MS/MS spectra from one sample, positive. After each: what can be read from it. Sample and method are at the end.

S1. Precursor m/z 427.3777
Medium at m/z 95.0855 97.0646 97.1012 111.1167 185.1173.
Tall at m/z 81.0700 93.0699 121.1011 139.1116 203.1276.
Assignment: Ion C26H51O4+, likely [M+H]+ of C26H50O4; structure open. Confidence 0.98. Retention time: 5.8 min.
Ranked candidates for C26H50O4 [M+H]+: bis (2ethylhexyl) sebacate, CCCCC(CC)COC(=O)CCCCCCCCC(=O)OCC(CC)CCCC, p=0.23 | Dioctyl sebacate, CCCCCCCCOC(=O)CCCCCCCCC(=O)OCCCCCCCC, p=0.09 | 10-O-(2-ethylhexyl) 1-O-octyl decanedioate, CCCCCCCCOC(=O)CCCCCCCCC(=O)OCC(CC)CCCC, p=0.05 | bis(6-methylheptyl) decanedioate, CC(C)CCCCCOC(=O)CCCCCCCCC(=O)OCCCCCC(C)C, p=0.04 | none of these, p=0.59
Fragment ions: 203.1276: C10H19O4+ | 185.1173: C10H17O3+ | 139.1116: C9H15O+ | 121.1011: C9H13+ | 111.1167: C8H15+ | 97.1012: C7H13+ | 97.0646: C6H9O+ | 95.0855: C7H11+ | 93.0699: C7H9+ | 81.0700: C6H9+

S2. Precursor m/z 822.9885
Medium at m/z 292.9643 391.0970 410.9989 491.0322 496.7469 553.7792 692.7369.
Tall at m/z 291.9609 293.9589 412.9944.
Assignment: No annotation. Retention time: 6.2 min.

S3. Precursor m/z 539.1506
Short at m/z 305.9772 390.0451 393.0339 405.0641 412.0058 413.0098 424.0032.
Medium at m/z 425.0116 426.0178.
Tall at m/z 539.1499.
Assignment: Unknown. Retention time: 6.3 min.

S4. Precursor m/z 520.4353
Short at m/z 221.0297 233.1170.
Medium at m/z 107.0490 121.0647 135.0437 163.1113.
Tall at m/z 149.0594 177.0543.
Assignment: Ion C32H58NO4+, likely [M+NH4]+ of C32H54O4; structure open. Confidence 0.92. Retention time: 6.4 min.
Fragment ions: 177.0543: C10H9O3+ | 163.1113: C11H15O+ | 149.0594: C9H9O2+ | 135.0437: C8H7O2+ | 121.0647: C8H9O+ | 107.0490: C7H7O+

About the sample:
Organism: Pseudomonas
Acquired on: Q Exactive
Preparation in this study: Crude Pseudomonas extract fractionated by SPE (20-100%) and numbered chromatographic fractions; LC-MS/MS on a Q Exactive.
Study design: Bioactivity-guided fractionation of a crude Pseudomonas extract. The extract was separated by solid-phase extraction steps and numbered fractions, which were analysed by LC-MS/MS.
Fraction: 21
Method: collision energy 40
Dataset: Fractions Pseudomonas
MassIVE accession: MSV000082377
